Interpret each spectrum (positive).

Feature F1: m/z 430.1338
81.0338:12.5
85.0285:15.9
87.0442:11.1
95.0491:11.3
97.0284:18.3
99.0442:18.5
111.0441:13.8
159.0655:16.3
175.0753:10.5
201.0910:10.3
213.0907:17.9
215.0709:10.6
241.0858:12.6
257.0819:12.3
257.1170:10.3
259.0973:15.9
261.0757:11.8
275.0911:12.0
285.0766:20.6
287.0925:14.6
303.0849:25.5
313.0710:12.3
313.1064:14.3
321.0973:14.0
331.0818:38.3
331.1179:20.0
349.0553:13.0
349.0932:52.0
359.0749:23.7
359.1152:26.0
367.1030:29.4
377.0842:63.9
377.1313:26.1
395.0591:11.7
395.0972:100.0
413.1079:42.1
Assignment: Composition C18H24NO11+; not identified further. Confidence 0.99. tR 1.2 min.
Annotated peaks: 81.0338: C5H5O+; 85.0285: C4H5O2+; 87.0442: C4H7O2+; 95.0491: C6H7O+; 97.0284: C5H5O2+; 99.0442: C5H7O2+; 111.0441: C6H7O2+; 159.0655: C7H11O4+; 175.0753: C11H11O2+; 201.0910: C13H13O2+; 213.0907: C14H13O2+; 215.0709: C13H11O3+; 241.0858: C15H13O3+; 257.0819: C15H13O4+; 257.1170: C16H17O3+; 259.0973: C15H15O4+; 261.0757: C14H13O5+; 275.0911: C15H15O5+; 285.0766: C16H13O5+; 287.0925: C16H15O5+; 313.0710: C17H13O6+; 321.0973: C16H17O7+; 331.0818: C17H15O7+ loss of CH9NO4; 349.0553: C16H13O9+ loss of C2H11NO2; 367.1030: C17H19O9+ loss of CH5NO2; 377.1313: C15H23NO10+•; 395.0972: C18H19O10+ loss of H2O + NH3; 413.1079: C18H21O11+ loss of NH3

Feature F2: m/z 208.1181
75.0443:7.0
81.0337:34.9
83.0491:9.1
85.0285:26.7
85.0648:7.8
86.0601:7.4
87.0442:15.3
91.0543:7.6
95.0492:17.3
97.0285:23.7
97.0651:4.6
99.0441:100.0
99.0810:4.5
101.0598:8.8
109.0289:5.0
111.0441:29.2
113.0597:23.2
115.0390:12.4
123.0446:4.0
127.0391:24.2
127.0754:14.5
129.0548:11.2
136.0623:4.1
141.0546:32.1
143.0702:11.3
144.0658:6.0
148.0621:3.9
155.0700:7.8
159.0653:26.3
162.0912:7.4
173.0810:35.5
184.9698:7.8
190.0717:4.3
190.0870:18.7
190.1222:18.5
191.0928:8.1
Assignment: Composition C8H18NO5+; not identified further. Confidence 1.00. tR 1.0 min.
Annotated peaks: 75.0443: C3H7O2+; 81.0337: C5H5O+; 83.0491: C5H7O+; 85.0285: C4H5O2+; 85.0648: C5H9O+; 87.0442: C4H7O2+; 91.0543: C7H7+; 95.0492: C6H7O+; 97.0285: C5H5O2+; 97.0651: C6H9O+; 99.0441: C5H7O2+; 99.0810: C6H11O+; 101.0598: C5H9O2+; 109.0289: C6H5O2+ loss of C2H13NO3; 111.0441: C6H7O2+ loss of C2H11NO3; 113.0597: C6H9O2+ loss of C2H9NO3; 115.0390: C5H7O3+ loss of C3H11NO2; 127.0391: C6H7O3+ loss of C2H11NO2; 127.0754: C7H11O2+ loss of CH7NO3; 129.0548: C6H9O3+ loss of C2H9NO2; 141.0546: C7H9O3+ loss of CH9NO2; 143.0702: C7H11O3+ loss of CH7NO2; 155.0700: C8H11O3+ loss of 2 H2O + NH3; 159.0653: C7H11O4+ loss of CH7NO; 173.0810: C8H13O4+ loss of H2O + NH3

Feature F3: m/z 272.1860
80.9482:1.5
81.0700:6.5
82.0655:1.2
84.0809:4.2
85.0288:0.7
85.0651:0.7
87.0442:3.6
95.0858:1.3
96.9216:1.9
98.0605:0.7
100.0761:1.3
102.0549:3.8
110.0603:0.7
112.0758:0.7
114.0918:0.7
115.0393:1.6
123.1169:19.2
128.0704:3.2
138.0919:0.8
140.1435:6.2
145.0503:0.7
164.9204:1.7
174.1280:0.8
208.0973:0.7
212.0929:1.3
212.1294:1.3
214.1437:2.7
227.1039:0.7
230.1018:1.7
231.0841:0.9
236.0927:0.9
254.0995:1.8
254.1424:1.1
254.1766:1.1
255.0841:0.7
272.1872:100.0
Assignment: Ion C14H26NO4+, likely [M+H]+ of C14H25NO4; structure open. Confidence 0.73. tR 0.9 min.
Annotated peaks: 81.0700: C6H9+; 82.0655: C5H8N+; 84.0809: C5H10N+; 87.0442: C4H7O2+; 95.0858: C7H11+; 100.0761: C5H10NO+; 102.0549: C4H8NO2+; 115.0393: C5H7O3+; 123.1169: C9H15+; 128.0704: C6H10NO2+; 138.0919: C8H12NO+; 140.1435: C9H18N+; 174.1280: C12H16N+ loss of C2H10O4; 214.1437: C11H20NO3+ loss of C3H6O; 272.1872: C14H26NO4+ (precursor)
Candidates for C14H25NO4 [M+H]+, with the chance of each: CC1(C)CC(OC(=O)CCCC(=O)O)CC(C)(C)N1, p=0.42; CC(CC(=O)OC1CC(C)(C)NC(C)(C)C1)C(=O)O, p=0.03; CC(C)=CCCC(C)CNC(CCC(=O)O)C(=O)O, p=0.03; not listed, p=0.52

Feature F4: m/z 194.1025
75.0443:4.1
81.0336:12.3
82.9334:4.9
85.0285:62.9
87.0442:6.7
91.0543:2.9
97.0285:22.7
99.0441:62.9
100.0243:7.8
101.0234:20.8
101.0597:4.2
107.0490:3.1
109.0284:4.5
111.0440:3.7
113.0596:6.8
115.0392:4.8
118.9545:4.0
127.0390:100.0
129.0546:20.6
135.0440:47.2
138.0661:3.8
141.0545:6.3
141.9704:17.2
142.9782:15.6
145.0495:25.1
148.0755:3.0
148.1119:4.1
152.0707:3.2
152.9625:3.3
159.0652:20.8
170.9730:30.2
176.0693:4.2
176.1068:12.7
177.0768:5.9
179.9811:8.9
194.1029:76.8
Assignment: Ion C7H16NO5+, likely [M+NH4]+ of C7H12O5; structure open. Confidence 0.97. tR 1.0 min.
Annotated peaks: 75.0443: C3H7O2+; 81.0336: C5H5O+; 85.0285: C4H5O2+; 87.0442: C4H7O2+; 97.0285: C5H5O2+ loss of C2H11NO3; 99.0441: C5H7O2+ loss of C2H9NO3; 101.0234: C4H5O3+ loss of C3H11NO2; 101.0597: C5H9O2+ loss of C2H7NO3; 109.0284: C6H5O2+ loss of CH11NO3; 113.0596: C6H9O2+ loss of CH7NO3; 115.0392: C5H7O3+ loss of C2H9NO2; 127.0390: C6H7O3+ loss of CH9NO2; 129.0546: C6H9O3+ loss of CH7NO2; 141.0545: C7H9O3+ loss of 2 H2O + NH3; 145.0495: C6H9O4+ loss of CH7NO; 159.0652: C7H11O4+ loss of H2O + NH3; 177.0768: C7H13O5+ loss of NH3; 194.1029: C7H16NO5+ (precursor)

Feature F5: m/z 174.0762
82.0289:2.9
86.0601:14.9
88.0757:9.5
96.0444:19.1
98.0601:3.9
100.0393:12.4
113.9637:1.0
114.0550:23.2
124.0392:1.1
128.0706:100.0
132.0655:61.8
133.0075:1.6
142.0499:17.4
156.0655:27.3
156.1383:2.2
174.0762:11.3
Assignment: Ion C7H12NO4+, likely [M+H]+ of C7H11NO4; structure open. Likely class: Carboxylic acids and derivatives. Confidence 1.00. tR 1.0 min.
Annotated peaks: 86.0601: C4H8NO+ loss of C3H4O3; 88.0757: C4H10NO+ loss of C3H2O3; 96.0444: C5H6NO+ loss of C2H6O3; 100.0393: C4H6NO2+ loss of C3H6O2; 114.0550: C5H8NO2+ loss of C2H4O2; 128.0706: C6H10NO2+ loss of CH2O2; 132.0655: C5H10NO3+ loss of C2H2O; 142.0499: C6H8NO3+ loss of CH4O; 156.0655: C7H10NO3+ loss of H2O; 174.0762: C7H12NO4+ (precursor)

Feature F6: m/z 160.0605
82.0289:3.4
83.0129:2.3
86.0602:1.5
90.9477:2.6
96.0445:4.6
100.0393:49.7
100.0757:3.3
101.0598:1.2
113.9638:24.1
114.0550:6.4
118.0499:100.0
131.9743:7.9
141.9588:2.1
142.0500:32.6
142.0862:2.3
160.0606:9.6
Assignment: Ion C6H10NO4+, likely [M+H]+ of C6H9NO4; structure open. Confidence 0.89. tR 1.0 min.
Annotated peaks: 96.0445: C5H6NO+ loss of CH2O2 + H2O; 100.0393: C4H6NO2+ loss of C2H4O2; 114.0550: C5H8NO2+ loss of CH2O2; 118.0499: C4H8NO3+ loss of C2H2O; 142.0500: C6H8NO3+ loss of H2O; 160.0606: C6H10NO4+ (precursor)

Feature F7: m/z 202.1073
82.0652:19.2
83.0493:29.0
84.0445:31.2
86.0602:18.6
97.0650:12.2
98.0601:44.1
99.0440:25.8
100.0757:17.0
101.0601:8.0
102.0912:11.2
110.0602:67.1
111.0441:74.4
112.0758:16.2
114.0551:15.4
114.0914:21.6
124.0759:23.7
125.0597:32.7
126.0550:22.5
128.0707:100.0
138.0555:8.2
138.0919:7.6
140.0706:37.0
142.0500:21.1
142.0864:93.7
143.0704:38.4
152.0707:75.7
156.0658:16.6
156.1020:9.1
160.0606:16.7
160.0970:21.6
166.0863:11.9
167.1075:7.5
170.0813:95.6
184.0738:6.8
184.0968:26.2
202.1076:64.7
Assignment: Composition C9H16NO4+; not identified further. Confidence 1.00. tR 1.1 min.
Annotated peaks: 82.0652: C5H8N+; 83.0493: C5H7O+; 84.0445: C4H6NO+; 86.0602: C4H8NO+; 97.0650: C6H9O+; 98.0601: C5H8NO+; 99.0440: C5H7O2+; 100.0757: C5H10NO+; 101.0601: C5H9O2+; 102.0912: C5H12NO+; 110.0602: C6H8NO+ loss of C3H8O3; 111.0441: C6H7O2+ loss of C3H9NO2; 112.0758: C6H10NO+ loss of C3H6O3; 114.0551: C5H8NO2+ loss of C4H8O2; 114.0914: C6H12NO+ loss of C3H4O3; 124.0759: C7H10NO+ loss of C2H6O3; 125.0597: C7H9O2+ loss of C2H7NO2; 126.0550: C6H8NO2+ loss of C3H8O2; 128.0707: C6H10NO2+ loss of C3H6O2; 138.0555: C7H8NO2+ loss of C2H8O2; 138.0919: C8H12NO+ loss of CH2O2 + H2O; 140.0706: C7H10NO2+ loss of C2H6O2; 142.0500: C6H8NO3+ loss of C3H8O; 142.0864: C7H12NO2+ loss of C2H4O2; 143.0704: C7H11O3+ loss of C2H5NO; 152.0707: C8H10NO2+ loss of CH6O2; 156.0658: C7H10NO3+ loss of C2H6O; 156.1020: C8H14NO2+ loss of CH2O2; 160.0606: C6H10NO4+ loss of C3H6; 160.0970: C7H14NO3+ loss of C2H2O; 166.0863: C9H12NO2+ loss of 2 H2O; 170.0813: C8H12NO3+ loss of CH4O; 184.0968: C9H14NO3+ loss of H2O; 202.1076: C9H16NO4+ (precursor)

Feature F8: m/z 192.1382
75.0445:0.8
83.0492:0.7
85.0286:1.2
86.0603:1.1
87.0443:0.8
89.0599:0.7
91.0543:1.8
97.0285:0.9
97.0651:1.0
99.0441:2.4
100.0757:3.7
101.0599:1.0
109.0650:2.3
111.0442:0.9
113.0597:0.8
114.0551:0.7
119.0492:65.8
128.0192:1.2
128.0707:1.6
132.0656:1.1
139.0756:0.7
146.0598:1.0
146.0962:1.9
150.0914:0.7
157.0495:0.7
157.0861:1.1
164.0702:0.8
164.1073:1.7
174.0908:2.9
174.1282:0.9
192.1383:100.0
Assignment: Composition C12H18NO+; not identified further. Likely class: Benzene and substituted derivatives. Confidence 1.00. tR 1.1 min.
Annotated peaks: 100.0757: C5H10NO+ loss of C7H8; 119.0492: C8H7O+ loss of C4H11N; 192.1383: C12H18NO+ (precursor)

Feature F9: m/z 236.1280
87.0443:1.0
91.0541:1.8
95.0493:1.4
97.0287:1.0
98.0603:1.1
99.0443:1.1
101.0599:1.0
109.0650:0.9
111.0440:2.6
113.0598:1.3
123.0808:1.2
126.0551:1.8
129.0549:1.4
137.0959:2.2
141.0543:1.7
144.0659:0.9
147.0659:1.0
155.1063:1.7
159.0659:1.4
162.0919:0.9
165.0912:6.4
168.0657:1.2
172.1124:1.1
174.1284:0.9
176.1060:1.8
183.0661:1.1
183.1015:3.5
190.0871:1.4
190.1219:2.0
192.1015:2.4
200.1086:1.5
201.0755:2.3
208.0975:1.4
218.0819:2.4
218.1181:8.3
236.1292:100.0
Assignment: Composition C13H18NO3+; not identified further. Confidence 0.99. tR 1.1 min.
Annotated peaks: 87.0443: C4H7O2+; 91.0541: C7H7+; 95.0493: C6H7O+; 97.0287: C5H5O2+; 98.0603: C5H8NO+; 99.0443: C5H7O2+; 101.0599: C5H9O2+; 109.0650: C7H9O+; 111.0440: C6H7O2+; 113.0598: C6H9O2+; 123.0808: C8H11O+; 126.0551: C6H8NO2+; 129.0549: C6H9O3+; 137.0959: C9H13O+ loss of C4H5NO2; 141.0543: C7H9O3+ loss of C6H9N; 144.0659: C6H10NO3+ loss of C7H8; 155.1063: C9H15O2+ loss of C4H3NO; 162.0919: C10H12NO+ loss of C3H6O2; 165.0912: C10H13O2+ loss of C3H5NO; 168.0657: C8H10NO3+ loss of C5H8; 172.1124: C12H14N+ loss of CH2O2 + H2O; 174.1284: C12H16N+ loss of CH2O3; 183.1015: C10H15O3+ loss of C3H3N; 190.0871: C11H12NO2+ loss of C2H6O; 190.1219: C12H16NO+ loss of CH2O2; 192.1015: C11H14NO2+ loss of C2H4O; 208.0975: C11H14NO3+ loss of C2H4; 218.1181: C13H16NO2+ loss of H2O; 236.1292: C13H18NO3+ (precursor)

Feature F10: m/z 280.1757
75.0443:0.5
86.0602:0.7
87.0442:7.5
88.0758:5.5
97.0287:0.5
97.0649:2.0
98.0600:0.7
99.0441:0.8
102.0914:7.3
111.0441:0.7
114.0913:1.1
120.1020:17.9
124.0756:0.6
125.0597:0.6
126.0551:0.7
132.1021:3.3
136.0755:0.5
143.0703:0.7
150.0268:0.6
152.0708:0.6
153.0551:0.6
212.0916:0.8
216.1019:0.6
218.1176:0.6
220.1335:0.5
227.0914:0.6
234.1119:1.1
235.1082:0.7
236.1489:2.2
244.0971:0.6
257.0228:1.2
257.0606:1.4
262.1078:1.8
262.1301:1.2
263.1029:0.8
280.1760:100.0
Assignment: Composition C12H26NO6+; not identified further. Another ion of the same compound would help confirm this. Confidence 0.95. tR 1.0 min.
Annotated peaks: 87.0442: C4H7O2+; 88.0758: C4H10NO+; 97.0649: C6H9O+; 99.0441: C5H7O2+; 102.0914: C5H12NO+; 111.0441: C6H7O2+; 114.0913: C6H12NO+; 120.1020: C5H14NO2+; 126.0551: C6H8NO2+; 132.1021: C6H14NO2+; 236.1489: C10H22NO5+ loss of C2H4O; 280.1760: C12H26NO6+ (precursor)

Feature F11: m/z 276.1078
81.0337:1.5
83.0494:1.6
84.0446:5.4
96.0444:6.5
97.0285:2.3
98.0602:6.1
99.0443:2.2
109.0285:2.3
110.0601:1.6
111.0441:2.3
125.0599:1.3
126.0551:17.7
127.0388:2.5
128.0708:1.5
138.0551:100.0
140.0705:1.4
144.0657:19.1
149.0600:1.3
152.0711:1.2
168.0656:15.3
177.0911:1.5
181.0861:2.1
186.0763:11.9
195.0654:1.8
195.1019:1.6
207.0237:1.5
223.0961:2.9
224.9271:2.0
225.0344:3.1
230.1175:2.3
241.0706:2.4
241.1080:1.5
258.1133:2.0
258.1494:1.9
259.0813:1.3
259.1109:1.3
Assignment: Composition C11H18NO7+; not identified further. Likely class: Organooxygen compounds. Confidence 1.00. tR 1.1 min.
Annotated peaks: 84.0446: C4H6NO+; 96.0444: C5H6NO+; 98.0602: C5H8NO+; 126.0551: C6H8NO2+; 138.0551: C7H8NO2+; 144.0657: C6H10NO3+; 168.0656: C8H10NO3+; 186.0763: C8H12NO4+ loss of C3H6O3

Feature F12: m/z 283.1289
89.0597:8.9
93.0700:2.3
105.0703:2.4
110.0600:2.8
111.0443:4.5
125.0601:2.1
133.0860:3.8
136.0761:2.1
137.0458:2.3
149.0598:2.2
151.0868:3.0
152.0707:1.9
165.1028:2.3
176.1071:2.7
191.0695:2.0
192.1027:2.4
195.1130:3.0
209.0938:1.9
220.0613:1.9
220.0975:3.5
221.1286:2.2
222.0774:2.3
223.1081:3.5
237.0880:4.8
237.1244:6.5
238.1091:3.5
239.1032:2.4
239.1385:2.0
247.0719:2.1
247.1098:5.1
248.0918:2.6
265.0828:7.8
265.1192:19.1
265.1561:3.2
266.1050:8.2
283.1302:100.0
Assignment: Composition C13H19N2O5+; not identified further. Confidence 0.99. tR 1.1 min.
Annotated peaks: 89.0597: C4H9O2+; 93.0700: C7H9+; 105.0703: C8H9+; 110.0600: C6H8NO+; 111.0443: C6H7O2+; 125.0601: C7H9O2+; 133.0860: C6H13O3+; 136.0761: C8H10NO+; 149.0598: C9H9O2+; 151.0868: C8H11N2O+; 152.0707: C8H10NO2+; 165.1028: C9H13N2O+; 176.1071: C11H14NO+; 191.0695: C11H11O3+ loss of C2H8N2O2; 192.1027: C11H14NO2+ loss of C2H5NO3; 195.1130: C10H15N2O2+ loss of C3H4O3; 220.0613: C11H10NO4+ loss of C2H9NO; 220.0975: C12H14NO3+ loss of CH5NO2; 221.1286: C12H17N2O2+ loss of CH2O3; 223.1081: C11H15N2O3+ loss of C2H4O2; 237.0880: C11H13N2O4+ loss of C2H6O; 237.1244: C12H17N2O3+ loss of CH2O2; 239.1032: C11H15N2O4+ loss of C2H4O; 239.1385: C12H19N2O3+ loss of CO2; 248.0918: C13H14NO4+ loss of H2O + NH3; 265.1192: C13H17N2O4+ loss of H2O; 283.1302: C13H19N2O5+ (precursor)

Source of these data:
Source given for the study: environmental samples
Acquired on: Q Exactive
Study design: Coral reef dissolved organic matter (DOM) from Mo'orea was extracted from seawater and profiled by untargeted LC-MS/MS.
Method: Q Exactive LC-MS/MS, PPL extract
Material: seawater DOM (PPL extract)
Setting: coral reef, Mo'orea
Data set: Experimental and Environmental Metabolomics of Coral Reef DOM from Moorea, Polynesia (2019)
